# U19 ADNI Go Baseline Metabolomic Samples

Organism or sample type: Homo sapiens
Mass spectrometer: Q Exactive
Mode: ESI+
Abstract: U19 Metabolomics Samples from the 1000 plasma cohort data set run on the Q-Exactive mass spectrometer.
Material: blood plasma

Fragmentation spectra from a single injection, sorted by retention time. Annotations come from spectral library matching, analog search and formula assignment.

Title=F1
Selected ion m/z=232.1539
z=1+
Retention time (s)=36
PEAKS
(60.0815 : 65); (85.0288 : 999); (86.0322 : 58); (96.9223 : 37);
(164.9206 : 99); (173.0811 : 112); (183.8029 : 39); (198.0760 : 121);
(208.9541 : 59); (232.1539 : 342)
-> CAR 4:0, C11H21NO4, [M+H]+; acylcarnitine by its class-specific fragments. The spectrum gives chain length, not branching or attachment site.
Assigned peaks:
m/z 232.1539 precursor
m/z 173.0811 C8H13O4+ loss of C3H9N
m/z 85.0288 C4H5O2+
m/z 60.0815 C3H10N+

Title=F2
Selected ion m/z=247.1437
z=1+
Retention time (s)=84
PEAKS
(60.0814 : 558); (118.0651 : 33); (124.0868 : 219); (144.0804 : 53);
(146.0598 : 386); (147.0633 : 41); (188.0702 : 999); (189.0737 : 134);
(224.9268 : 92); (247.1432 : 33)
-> Neutral formula C14H18N2O2 ([M+H]+); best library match Hypaphorine, SMILES C[N+](C)(C)C(Cc1c[nH]c2ccccc12)C(=O)[O-].
Assigned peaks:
m/z 247.1432 precursor
m/z 188.0702 C11H10NO2+ loss of C3H9N
m/z 146.0598 C9H8NO+
m/z 144.0804 C10H10N+
m/z 118.0651 C8H8N+ (piece *c1c[nH]c2ccccc12)
m/z 60.0814 C3H10N+ protonated trimethylamine

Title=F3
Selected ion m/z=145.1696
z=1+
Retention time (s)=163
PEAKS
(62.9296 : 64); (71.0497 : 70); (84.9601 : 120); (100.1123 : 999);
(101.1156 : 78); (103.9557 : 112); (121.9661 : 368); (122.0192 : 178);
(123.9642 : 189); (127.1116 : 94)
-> Likely formula C8H20N2 ([M+H]+, ion C8H21N2+). Estimated probability 0.92.
Possible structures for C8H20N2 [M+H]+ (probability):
N,N'-diethylbutane-1,4-diamine, CCNCCCCNCC (0.28)
something else (0.72)
Assigned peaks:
m/z 100.1123 C6H14N+ loss of C2H7N

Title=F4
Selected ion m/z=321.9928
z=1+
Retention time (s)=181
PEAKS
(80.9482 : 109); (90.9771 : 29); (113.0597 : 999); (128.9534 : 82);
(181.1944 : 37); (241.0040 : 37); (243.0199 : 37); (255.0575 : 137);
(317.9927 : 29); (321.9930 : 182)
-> No annotation.

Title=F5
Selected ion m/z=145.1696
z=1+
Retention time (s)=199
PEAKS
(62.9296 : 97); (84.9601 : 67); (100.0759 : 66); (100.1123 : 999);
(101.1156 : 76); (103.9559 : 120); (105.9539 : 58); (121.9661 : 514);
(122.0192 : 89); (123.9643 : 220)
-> Likely formula C8H20N2 ([M+H]+, ion C8H21N2+). Estimated probability 0.92.
Possible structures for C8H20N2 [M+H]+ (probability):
N,N'-diethylbutane-1,4-diamine, CCNCCCCNCC (0.28)
something else (0.72)
Assigned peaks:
m/z 100.1123 C6H14N+ loss of C2H7N

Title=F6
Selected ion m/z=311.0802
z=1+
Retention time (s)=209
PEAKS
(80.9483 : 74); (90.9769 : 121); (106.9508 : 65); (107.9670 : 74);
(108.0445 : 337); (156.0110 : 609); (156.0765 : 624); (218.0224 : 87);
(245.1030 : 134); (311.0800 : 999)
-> [M+H]+ of C12H14N4O4S. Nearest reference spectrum Sulfadimethoxine, COc1cc(NS(=O)(=O)c2ccc(N)cc2)nc(OC)n1; the fit is partial, so an isomer is as likely. The spectrum does not separate it from Sulfadoxine (COc1ncnc(NS(=O)(=O)c2ccc(N)cc2)c1OC).
Assigned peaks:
m/z 311.0800 precursor
m/z 245.1030 C12H13N4O2+ loss of H2O2S
m/z 218.0224 C6H8N3O4S+ loss of C6H7N
m/z 156.0765 C6H10N3O2+
m/z 156.0110 C6H6NO2S+
m/z 108.0445 C6H6NO+

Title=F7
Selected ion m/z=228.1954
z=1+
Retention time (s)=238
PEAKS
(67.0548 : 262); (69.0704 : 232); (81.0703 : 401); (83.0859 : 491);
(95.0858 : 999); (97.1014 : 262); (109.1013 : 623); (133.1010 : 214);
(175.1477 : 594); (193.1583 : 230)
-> The ion is C13H26NO2+. Estimated probability 1.00.
Assigned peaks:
m/z 193.1583 C13H21O+ loss of H2O + NH3
m/z 175.1477 C13H19+ loss of 2 H2O + NH3
m/z 133.1010 C10H13+ loss of C3H13NO2
m/z 109.1013 C8H13+
m/z 97.1014 C7H13+
m/z 95.0858 C7H11+
m/z 83.0859 C6H11+
m/z 81.0703 C6H9+
m/z 69.0704 C5H9+
m/z 67.0548 C5H7+

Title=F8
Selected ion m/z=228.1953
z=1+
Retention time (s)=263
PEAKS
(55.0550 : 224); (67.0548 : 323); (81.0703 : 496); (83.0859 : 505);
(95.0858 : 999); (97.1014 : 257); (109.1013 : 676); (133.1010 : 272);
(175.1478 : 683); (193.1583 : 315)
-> The ion is C13H26NO2+. Class: Fatty Acyls. Estimated probability 1.00.
Assigned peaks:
m/z 193.1583 C13H21O+ loss of H2O + NH3
m/z 175.1478 C13H19+ loss of 2 H2O + NH3
m/z 133.1010 C10H13+ loss of C3H13NO2
m/z 109.1013 C8H13+
m/z 97.1014 C7H13+
m/z 95.0858 C7H11+
m/z 83.0859 C6H11+
m/z 81.0703 C6H9+
m/z 67.0548 C5H7+
m/z 55.0550 C4H7+

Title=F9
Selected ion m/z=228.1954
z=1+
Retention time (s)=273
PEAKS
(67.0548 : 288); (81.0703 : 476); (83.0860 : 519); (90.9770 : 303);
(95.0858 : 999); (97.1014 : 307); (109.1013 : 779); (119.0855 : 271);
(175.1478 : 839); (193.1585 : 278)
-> The ion is C13H26NO2+. Estimated probability 1.00.
Assigned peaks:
m/z 193.1585 C13H21O+ loss of H2O + NH3
m/z 175.1478 C13H19+ loss of 2 H2O + NH3
m/z 119.0855 C9H11+
m/z 109.1013 C8H13+
m/z 97.1014 C7H13+
m/z 95.0858 C7H11+
m/z 83.0860 C6H11+
m/z 81.0703 C6H9+
m/z 67.0548 C5H7+

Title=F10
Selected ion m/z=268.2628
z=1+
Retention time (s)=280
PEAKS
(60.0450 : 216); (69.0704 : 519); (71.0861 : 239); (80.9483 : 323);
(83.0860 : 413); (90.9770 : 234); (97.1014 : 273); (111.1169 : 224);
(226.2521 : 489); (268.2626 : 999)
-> The ion is C17H34NO+. Estimated probability 0.99.
Assigned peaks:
m/z 268.2626 precursor
m/z 226.2521 C15H32N+ loss of C2H2O
m/z 111.1169 C8H15+
m/z 97.1014 C7H13+
m/z 83.0860 C6H11+
m/z 71.0861 C5H11+
m/z 69.0704 C5H9+
m/z 60.0450 C2H6NO+

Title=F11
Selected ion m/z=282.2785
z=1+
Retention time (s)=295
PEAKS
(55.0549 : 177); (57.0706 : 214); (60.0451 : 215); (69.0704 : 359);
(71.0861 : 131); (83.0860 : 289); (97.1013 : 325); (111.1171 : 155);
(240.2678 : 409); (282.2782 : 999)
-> The ion is C18H36NO+. Estimated probability 1.00.
Possible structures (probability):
N-[(E)-hexadec-2-enyl]acetamide, CCCCCCCCCCCCCC=CCNC(C)=O as [M+H]+ (0.44)
N-[(2S,3R)-3-hydroxyhexadecan-2-yl]acetamide, CCCCCCCCCCCCCC(O)C(C)NC(C)=O as [M+H-H2O]+ (0.08)
something else (0.48)
Assigned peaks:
m/z 282.2782 precursor
m/z 240.2678 C16H34N+ loss of C2H2O
m/z 111.1171 C8H15+
m/z 97.1013 C7H13+
m/z 83.0860 C6H11+
m/z 71.0861 C5H11+
m/z 69.0704 C5H9+
m/z 60.0451 C2H6NO+
m/z 57.0706 C4H9+
m/z 55.0549 C4H7+

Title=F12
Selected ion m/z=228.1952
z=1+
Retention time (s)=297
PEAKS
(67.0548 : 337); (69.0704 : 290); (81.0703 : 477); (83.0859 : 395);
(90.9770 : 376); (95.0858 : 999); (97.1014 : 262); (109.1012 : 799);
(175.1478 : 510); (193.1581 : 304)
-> The ion is C13H26NO2+. Estimated probability 1.00.
Assigned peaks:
m/z 193.1581 C13H21O+ loss of H2O + NH3
m/z 175.1478 C13H19+ loss of 2 H2O + NH3
m/z 109.1012 C8H13+
m/z 97.1014 C7H13+
m/z 95.0858 C7H11+
m/z 83.0859 C6H11+
m/z 81.0703 C6H9+
m/z 69.0704 C5H9+
m/z 67.0548 C5H7+

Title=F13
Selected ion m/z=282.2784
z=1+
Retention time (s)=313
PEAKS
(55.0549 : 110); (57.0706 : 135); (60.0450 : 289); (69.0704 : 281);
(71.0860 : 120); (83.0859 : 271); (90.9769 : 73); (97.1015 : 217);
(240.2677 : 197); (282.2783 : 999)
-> The ion is C18H36NO+. Estimated probability 1.00.
Possible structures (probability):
N-[(E)-hexadec-2-enyl]acetamide, CCCCCCCCCCCCCC=CCNC(C)=O as [M+H]+ (0.44)
N-[(2S,3R)-3-hydroxyhexadecan-2-yl]acetamide, CCCCCCCCCCCCCC(O)C(C)NC(C)=O as [M+H-H2O]+ (0.08)
something else (0.48)
Assigned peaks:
m/z 282.2783 precursor
m/z 240.2677 C16H34N+ loss of C2H2O
m/z 97.1015 C7H13+
m/z 83.0859 C6H11+
m/z 71.0860 C5H11+
m/z 69.0704 C5H9+
m/z 60.0450 C2H6NO+
m/z 57.0706 C4H9+
m/z 55.0549 C4H7+

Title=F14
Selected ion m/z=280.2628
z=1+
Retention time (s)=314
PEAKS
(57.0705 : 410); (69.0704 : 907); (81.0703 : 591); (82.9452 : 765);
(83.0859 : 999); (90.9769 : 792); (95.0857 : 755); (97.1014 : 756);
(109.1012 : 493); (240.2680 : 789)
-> The ion is C18H34NO+. Estimated probability 1.00.
Assigned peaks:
m/z 109.1012 C8H13+
m/z 97.1014 C7H13+
m/z 95.0857 C7H11+
m/z 83.0859 C6H11+
m/z 81.0703 C6H9+
m/z 69.0704 C5H9+
m/z 57.0705 C4H9+

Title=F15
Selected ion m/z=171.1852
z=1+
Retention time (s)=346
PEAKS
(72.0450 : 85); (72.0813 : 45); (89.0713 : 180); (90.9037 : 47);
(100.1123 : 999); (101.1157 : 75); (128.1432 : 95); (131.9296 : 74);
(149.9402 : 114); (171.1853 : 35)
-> Likely formula C10H22N2 ([M+H]+, ion C10H23N2+). Estimated probability 0.90.
Assigned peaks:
m/z 171.1853 precursor
m/z 128.1432 C8H18N+ loss of C2H5N
m/z 100.1123 C6H14N+ loss of C4H9N
m/z 72.0813 C4H10N+ loss of C6H13N

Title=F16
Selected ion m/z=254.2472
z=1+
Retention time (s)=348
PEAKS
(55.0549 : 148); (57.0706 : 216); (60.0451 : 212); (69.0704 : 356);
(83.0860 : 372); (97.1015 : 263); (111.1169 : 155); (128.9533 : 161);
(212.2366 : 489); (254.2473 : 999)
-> The ion is C16H32NO+. Estimated probability 1.00.
Possible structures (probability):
N-[(Z)-tetradec-9-enyl]acetamide, CCCCC=CCCCCCCCCNC(C)=O as [M+H]+ (0.12)
N-(3-hydroxytetradecan-2-yl)acetamide, CCCCCCCCCCCC(O)C(C)NC(C)=O as [M+H-H2O]+ (0.07)
something else (0.81)
Assigned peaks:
m/z 254.2473 precursor
m/z 212.2366 C14H30N+ loss of C2H2O
m/z 111.1169 C8H15+
m/z 97.1015 C7H13+
m/z 83.0860 C6H11+
m/z 69.0704 C5H9+
m/z 60.0451 C2H6NO+
m/z 57.0706 C4H9+
m/z 55.0549 C4H7+

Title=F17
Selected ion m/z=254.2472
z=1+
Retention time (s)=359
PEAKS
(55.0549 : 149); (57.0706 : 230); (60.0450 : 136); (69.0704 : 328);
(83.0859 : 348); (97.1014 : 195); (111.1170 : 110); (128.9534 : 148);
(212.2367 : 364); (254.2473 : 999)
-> The ion is C16H32NO+. Estimated probability 1.00.
Possible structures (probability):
N-[(Z)-tetradec-9-enyl]acetamide, CCCCC=CCCCCCCCCNC(C)=O as [M+H]+ (0.12)
N-(3-hydroxytetradecan-2-yl)acetamide, CCCCCCCCCCCC(O)C(C)NC(C)=O as [M+H-H2O]+ (0.07)
something else (0.81)
Assigned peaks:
m/z 254.2473 precursor
m/z 212.2367 C14H30N+ loss of C2H2O
m/z 111.1170 C8H15+
m/z 97.1014 C7H13+
m/z 83.0859 C6H11+
m/z 69.0704 C5H9+
m/z 60.0450 C2H6NO+
m/z 57.0706 C4H9+
m/z 55.0549 C4H7+

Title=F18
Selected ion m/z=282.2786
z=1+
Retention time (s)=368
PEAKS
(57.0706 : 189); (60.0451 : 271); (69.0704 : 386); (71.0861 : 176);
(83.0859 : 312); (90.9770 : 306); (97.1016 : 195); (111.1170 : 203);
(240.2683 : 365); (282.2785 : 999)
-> The ion is C18H36NO+. Estimated probability 1.00.
Assigned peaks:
m/z 282.2785 precursor
m/z 240.2683 C16H34N+ loss of C2H2O
m/z 111.1170 C8H15+
m/z 97.1016 C7H13+
m/z 83.0859 C6H11+
m/z 71.0861 C5H11+
m/z 69.0704 C5H9+
m/z 60.0451 C2H6NO+
m/z 57.0706 C4H9+

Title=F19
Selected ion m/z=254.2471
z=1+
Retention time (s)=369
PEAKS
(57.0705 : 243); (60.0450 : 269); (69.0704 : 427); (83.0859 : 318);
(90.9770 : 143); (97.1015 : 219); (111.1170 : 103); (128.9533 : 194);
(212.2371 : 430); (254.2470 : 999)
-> The ion is C16H32NO+. Estimated probability 1.00.
Possible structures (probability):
N-[(Z)-tetradec-9-enyl]acetamide, CCCCC=CCCCCCCCCNC(C)=O as [M+H]+ (0.12)
N-(3-hydroxytetradecan-2-yl)acetamide, CCCCCCCCCCCC(O)C(C)NC(C)=O as [M+H-H2O]+ (0.07)
something else (0.81)
Assigned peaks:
m/z 254.2470 precursor
m/z 212.2371 C14H30N+ loss of C2H2O
m/z 111.1170 C8H15+
m/z 97.1015 C7H13+
m/z 83.0859 C6H11+
m/z 69.0704 C5H9+
m/z 60.0450 C2H6NO+
m/z 57.0705 C4H9+

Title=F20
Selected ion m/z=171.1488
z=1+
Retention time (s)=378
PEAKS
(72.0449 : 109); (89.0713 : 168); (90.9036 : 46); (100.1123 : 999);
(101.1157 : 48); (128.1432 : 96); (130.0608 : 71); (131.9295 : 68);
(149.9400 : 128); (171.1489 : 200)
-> Likely formula C9H18N2O ([M+H]+, ion C9H19N2O+). Estimated probability 0.90.
Possible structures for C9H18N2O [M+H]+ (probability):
2-amino-N-cyclohexylpropanamide, CC(N)C(=O)NC1CCCCC1 (0.21)
something else (0.79)
Assigned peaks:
m/z 171.1489 precursor
m/z 128.1432 C8H18N+ loss of HNCO
m/z 100.1123 C6H14N+ loss of C3H5NO
m/z 89.0713 C3H9N2O+ loss of C6H10
m/z 72.0449 C3H6NO+ loss of C6H13N

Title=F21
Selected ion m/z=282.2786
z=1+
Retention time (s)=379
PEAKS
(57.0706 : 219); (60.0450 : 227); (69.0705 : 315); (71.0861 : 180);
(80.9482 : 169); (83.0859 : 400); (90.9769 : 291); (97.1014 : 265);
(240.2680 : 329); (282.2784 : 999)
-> The ion is C18H36NO+. Estimated probability 1.00.
Possible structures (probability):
CCCCCCC=CCCCCCCCCNC(C)=O as [M+H]+ (in silico) (0.08)
N-[(2S,3R)-3-hydroxyhexadecan-2-yl]acetamide, CCCCCCCCCCCCCC(O)C(C)NC(C)=O as [M+H-H2O]+ (0.04)
something else (0.88)
Assigned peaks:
m/z 282.2784 precursor
m/z 240.2680 C16H34N+ loss of C2H2O
m/z 97.1014 C7H13+
m/z 83.0859 C6H11+
m/z 71.0861 C5H11+
m/z 69.0705 C5H9+
m/z 60.0450 C2H6NO+
m/z 57.0706 C4H9+

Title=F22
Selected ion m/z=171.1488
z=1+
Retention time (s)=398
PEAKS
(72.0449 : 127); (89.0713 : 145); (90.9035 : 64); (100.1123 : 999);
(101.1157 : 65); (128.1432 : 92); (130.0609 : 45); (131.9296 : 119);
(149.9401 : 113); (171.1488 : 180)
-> Likely formula C9H18N2O ([M+H]+, ion C9H19N2O+). Estimated probability 0.90.
Possible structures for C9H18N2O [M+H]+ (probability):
2-amino-N-cyclohexylpropanamide, CC(N)C(=O)NC1CCCCC1 (0.21)
something else (0.79)
Assigned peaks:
m/z 171.1488 precursor
m/z 128.1432 C8H18N+ loss of HNCO
m/z 100.1123 C6H14N+ loss of C3H5NO
m/z 89.0713 C3H9N2O+ loss of C6H10
m/z 72.0449 C3H6NO+ loss of C6H13N

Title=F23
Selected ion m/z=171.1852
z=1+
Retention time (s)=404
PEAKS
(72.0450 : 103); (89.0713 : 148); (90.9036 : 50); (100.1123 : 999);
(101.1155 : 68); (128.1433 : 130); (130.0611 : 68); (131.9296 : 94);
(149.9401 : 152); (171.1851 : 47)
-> Likely formula C10H22N2 ([M+H]+, ion C10H23N2+). Estimated probability 0.90.
Assigned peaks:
m/z 171.1851 precursor
m/z 128.1433 C8H18N+ loss of C2H5N
m/z 100.1123 C6H14N+ loss of C4H9N

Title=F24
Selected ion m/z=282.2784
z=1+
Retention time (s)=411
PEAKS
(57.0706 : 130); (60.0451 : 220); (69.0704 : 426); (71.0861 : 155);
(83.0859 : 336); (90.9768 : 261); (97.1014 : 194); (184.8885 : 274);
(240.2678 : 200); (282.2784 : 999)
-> The ion is C18H36NO+. Estimated probability 1.00.
Assigned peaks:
m/z 282.2784 precursor
m/z 240.2678 C16H34N+ loss of C2H2O
m/z 97.1014 C7H13+
m/z 83.0859 C6H11+
m/z 71.0861 C5H11+
m/z 69.0704 C5H9+
m/z 60.0451 C2H6NO+
m/z 57.0706 C4H9+

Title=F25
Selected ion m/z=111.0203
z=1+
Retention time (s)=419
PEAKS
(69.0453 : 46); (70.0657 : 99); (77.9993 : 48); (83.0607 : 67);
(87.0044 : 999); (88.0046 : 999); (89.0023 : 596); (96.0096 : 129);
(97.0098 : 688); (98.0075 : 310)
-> Not annotated.

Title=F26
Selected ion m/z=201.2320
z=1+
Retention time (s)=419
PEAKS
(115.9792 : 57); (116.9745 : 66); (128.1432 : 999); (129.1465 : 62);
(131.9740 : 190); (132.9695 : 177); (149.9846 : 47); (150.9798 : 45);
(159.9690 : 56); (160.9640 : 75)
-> Likely formula C12H28N2 ([M+H]+, ion C12H29N2+). Estimated probability 0.93.
Possible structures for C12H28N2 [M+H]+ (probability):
N,N,N',N'-tetraethylbutane-1,4-diamine, CCN(CC)CCCCN(CC)CC (0.34)
something else (0.66)
Assigned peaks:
m/z 128.1432 C8H18N+ loss of C4H11N

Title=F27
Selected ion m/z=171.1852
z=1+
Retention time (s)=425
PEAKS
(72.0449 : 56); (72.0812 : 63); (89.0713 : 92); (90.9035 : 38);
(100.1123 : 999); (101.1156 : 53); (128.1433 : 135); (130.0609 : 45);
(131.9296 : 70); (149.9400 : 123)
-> Likely formula C10H22N2 ([M+H]+, ion C10H23N2+). Estimated probability 0.90.
Assigned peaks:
m/z 128.1433 C8H18N+ loss of C2H5N
m/z 100.1123 C6H14N+ loss of C4H9N
m/z 72.0812 C4H10N+ loss of C6H13N

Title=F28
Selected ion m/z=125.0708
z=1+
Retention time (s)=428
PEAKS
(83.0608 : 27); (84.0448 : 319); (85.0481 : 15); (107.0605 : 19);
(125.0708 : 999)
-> The ion is C6H9N2O+. Estimated probability 1.00.
Assigned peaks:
m/z 125.0708 precursor
m/z 107.0605 C6H7N2+ loss of H2O
m/z 84.0448 C4H6NO+ loss of C2H3N
m/z 83.0608 C4H7N2+ loss of C2H2O

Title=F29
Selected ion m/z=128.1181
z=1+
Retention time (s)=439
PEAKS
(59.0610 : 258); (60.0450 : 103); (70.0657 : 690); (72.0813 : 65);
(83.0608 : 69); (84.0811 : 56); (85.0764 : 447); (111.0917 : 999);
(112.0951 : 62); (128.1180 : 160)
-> The ion is C6H14N3+. Estimated probability 1.00.
Possible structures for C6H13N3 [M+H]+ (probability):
2-(2-methyl-4,5-dihydroimidazol-1-yl)ethanamine, CC1=NCCN1CCN (0.10)
something else (0.90)
Assigned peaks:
m/z 128.1180 precursor
m/z 111.0917 C6H11N2+ loss of NH3
m/z 85.0764 C4H9N2+ loss of C2H5N
m/z 84.0811 C5H10N+ loss of CH4N2
m/z 83.0608 C4H7N2+ loss of C2H7N
m/z 72.0813 C4H10N+ loss of C2H4N2
m/z 70.0657 C4H8N+ loss of C2H6N2
m/z 59.0610 C2H7N2+ loss of C4H7N

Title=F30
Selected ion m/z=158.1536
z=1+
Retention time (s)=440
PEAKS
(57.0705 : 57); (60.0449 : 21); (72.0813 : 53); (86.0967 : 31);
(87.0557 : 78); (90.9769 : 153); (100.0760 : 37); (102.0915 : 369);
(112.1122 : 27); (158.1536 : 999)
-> Likely formula C9H19NO ([M+H]+, ion C9H20NO+). Estimated probability 0.92.
Possible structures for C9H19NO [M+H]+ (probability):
3-methyl-N-(2-methylpropyl)butanamide, CC(C)CNC(=O)CC(C)C (0.04)
N,N-dibutylformamide, CCCCN(C=O)CCCC (0.04)
N-(2-methylpropyl)pentanamide, CCCCC(=O)NCC(C)C (0.04)
something else (0.88)
Assigned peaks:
m/z 158.1536 precursor
m/z 112.1122 C7H14N+ loss of C2H6O
m/z 102.0915 C5H12NO+ loss of C4H8
m/z 100.0760 C5H10NO+ loss of C4H10
m/z 86.0967 C5H12N+ loss of C4H8O
m/z 72.0813 C4H10N+ loss of C5H10O
m/z 60.0449 C2H6NO+ loss of C7H14
m/z 57.0705 C4H9+

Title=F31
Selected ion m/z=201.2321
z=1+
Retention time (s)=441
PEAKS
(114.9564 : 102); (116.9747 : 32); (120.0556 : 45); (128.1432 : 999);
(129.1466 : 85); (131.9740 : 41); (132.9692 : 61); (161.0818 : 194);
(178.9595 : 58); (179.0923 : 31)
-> Likely formula C12H28N2 ([M+H]+, ion C12H29N2+). Estimated probability 0.93.
Possible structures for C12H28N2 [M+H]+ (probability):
N,N,N',N'-tetraethylbutane-1,4-diamine, CCN(CC)CCCCN(CC)CC (0.28)
something else (0.72)
Assigned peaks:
m/z 128.1432 C8H18N+ loss of C4H11N

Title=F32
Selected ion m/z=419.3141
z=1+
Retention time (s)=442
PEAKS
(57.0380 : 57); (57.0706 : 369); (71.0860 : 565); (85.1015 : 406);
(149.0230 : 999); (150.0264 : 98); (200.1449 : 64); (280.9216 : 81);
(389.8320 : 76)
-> No annotation.

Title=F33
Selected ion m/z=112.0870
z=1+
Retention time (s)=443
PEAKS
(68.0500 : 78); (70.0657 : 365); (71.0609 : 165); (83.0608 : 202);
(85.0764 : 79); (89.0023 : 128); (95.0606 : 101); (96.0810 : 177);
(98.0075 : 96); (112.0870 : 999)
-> The ion is C5H10N3+. Estimated probability 1.00.
Assigned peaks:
m/z 112.0870 precursor
m/z 95.0606 C5H7N2+ loss of NH3
m/z 85.0764 C4H9N2+ loss of HCN
m/z 83.0608 C4H7N2+ loss of CH3N
m/z 71.0609 C3H7N2+ loss of C2H3N
m/z 70.0657 C4H8N+ loss of CH2N2
m/z 68.0500 C4H6N+ loss of CH4N2

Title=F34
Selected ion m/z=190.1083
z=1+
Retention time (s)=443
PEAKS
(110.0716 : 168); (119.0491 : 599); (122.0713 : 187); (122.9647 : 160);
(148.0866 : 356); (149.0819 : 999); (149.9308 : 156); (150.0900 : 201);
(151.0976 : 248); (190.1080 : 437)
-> The ion is C9H12N5+. Estimated probability 0.96.
Assigned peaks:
m/z 190.1080 precursor
m/z 151.0976 C7H11N4+ loss of C2HN
m/z 150.0900 C7H10N4+•
m/z 149.0819 C7H9N4+ loss of C2H3N
m/z 148.0866 C8H10N3+ loss of CH2N2
m/z 122.0713 C6H8N3+ loss of C3H4N2
m/z 110.0716 C5H8N3+ loss of C4H4N2

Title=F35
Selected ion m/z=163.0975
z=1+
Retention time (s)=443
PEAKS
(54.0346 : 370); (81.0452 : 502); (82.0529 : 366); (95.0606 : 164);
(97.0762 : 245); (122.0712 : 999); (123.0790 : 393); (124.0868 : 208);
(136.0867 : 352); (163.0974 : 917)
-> The ion is C8H11N4+. Estimated probability 1.00.
Assigned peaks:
m/z 163.0974 precursor
m/z 136.0867 C7H10N3+ loss of HCN
m/z 124.0868 C6H10N3+ loss of C2HN
m/z 123.0790 C6H9N3+•
m/z 122.0712 C6H8N3+ loss of C2H3N
m/z 97.0762 C5H9N2+ loss of C3H2N2
m/z 95.0606 C5H7N2+ loss of C3H4N2
m/z 81.0452 C4H5N2+ loss of C4H6N2
m/z 54.0346 C3H4N+

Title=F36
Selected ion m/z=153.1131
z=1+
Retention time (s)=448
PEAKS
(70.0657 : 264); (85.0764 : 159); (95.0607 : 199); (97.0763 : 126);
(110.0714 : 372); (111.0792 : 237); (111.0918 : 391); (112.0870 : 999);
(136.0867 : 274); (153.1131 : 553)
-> The ion is C7H13N4+. Estimated probability 1.00.
Assigned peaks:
m/z 153.1131 precursor
m/z 136.0867 C7H10N3+ loss of NH3
m/z 112.0870 C5H10N3+ loss of C2H3N
m/z 111.0918 C6H11N2+ loss of CH2N2
m/z 110.0714 C5H8N3+ loss of C2H5N
m/z 97.0763 C5H9N2+ loss of C2H4N2
m/z 95.0607 C5H7N2+ loss of C2H6N2
m/z 85.0764 C4H9N2+ loss of C3H4N2
m/z 70.0657 C4H8N+ loss of C3H5N3

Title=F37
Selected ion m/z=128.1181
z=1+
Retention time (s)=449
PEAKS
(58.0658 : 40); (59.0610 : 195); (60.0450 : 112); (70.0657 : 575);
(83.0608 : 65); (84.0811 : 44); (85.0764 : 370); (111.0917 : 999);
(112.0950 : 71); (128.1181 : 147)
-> The ion is C6H14N3+. Estimated probability 1.00.
Possible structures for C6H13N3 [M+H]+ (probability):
2-(2-methyl-4,5-dihydroimidazol-1-yl)ethanamine, CC1=NCCN1CCN (0.10)
something else (0.90)
Assigned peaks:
m/z 128.1181 precursor
m/z 111.0917 C6H11N2+ loss of NH3
m/z 85.0764 C4H9N2+ loss of C2H5N
m/z 84.0811 C5H10N+ loss of CH4N2
m/z 83.0608 C4H7N2+ loss of C2H7N
m/z 70.0657 C4H8N+ loss of C2H6N2
m/z 59.0610 C2H7N2+ loss of C4H7N

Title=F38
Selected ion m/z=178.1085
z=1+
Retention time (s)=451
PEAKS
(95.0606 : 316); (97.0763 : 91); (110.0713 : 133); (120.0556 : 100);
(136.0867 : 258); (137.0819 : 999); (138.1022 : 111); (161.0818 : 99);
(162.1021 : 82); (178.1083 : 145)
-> The ion is C8H12N5+. Estimated probability 1.00.
Assigned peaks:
m/z 178.1083 precursor
m/z 161.0818 C8H9N4+ loss of NH3
m/z 138.1022 C7H12N3+ loss of CN2
m/z 137.0819 C6H9N4+ loss of C2H3N
m/z 136.0867 C7H10N3+ loss of CH2N2
m/z 120.0556 C6H6N3+ loss of C2H6N2
m/z 110.0713 C5H8N3+ loss of C3H4N2
m/z 97.0763 C5H9N2+ loss of C3H3N3
m/z 95.0606 C5H7N2+ loss of C3H5N3
